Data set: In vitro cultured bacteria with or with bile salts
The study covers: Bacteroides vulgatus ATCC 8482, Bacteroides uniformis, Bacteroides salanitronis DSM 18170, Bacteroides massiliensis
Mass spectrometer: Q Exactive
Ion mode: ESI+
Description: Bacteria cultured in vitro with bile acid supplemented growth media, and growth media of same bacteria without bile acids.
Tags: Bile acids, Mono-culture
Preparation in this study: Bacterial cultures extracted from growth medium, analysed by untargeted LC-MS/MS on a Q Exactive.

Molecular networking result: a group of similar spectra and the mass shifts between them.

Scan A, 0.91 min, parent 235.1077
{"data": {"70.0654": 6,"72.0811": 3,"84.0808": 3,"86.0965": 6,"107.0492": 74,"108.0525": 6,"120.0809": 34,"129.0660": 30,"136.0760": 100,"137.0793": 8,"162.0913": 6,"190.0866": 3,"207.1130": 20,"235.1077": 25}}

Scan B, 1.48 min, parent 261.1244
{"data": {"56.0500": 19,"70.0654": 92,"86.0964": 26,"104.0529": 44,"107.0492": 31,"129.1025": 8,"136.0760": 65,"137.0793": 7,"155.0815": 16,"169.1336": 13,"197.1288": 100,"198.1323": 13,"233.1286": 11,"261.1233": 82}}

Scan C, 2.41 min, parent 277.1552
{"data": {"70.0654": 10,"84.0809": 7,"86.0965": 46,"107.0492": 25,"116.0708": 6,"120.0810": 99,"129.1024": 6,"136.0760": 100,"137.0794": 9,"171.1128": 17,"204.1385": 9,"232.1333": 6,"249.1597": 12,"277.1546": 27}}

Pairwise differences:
C - A: 42.0475 (+C3H6)
C - B: 16.0308 (+CH4)

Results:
C: Formula C15H20N2O3, ion [M+H]+. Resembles Cyclo(Tyr-Leu) (CC(C)CC1NC(=O)C(Cc2ccc(O)cc2)NC1=O) but not peak for peak; possibly an isomer.
A: Ion formula C12H15N2O3+; adduct and structure open. Class: Carboxylic acids and derivatives.
B: C14H16N2O3, [M+H]+: cyclo(tyrosyl-prolyl) or an isomer (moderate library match). O=C1C(Cc2ccc(O)cc2)N=C(O)C2CCCN12
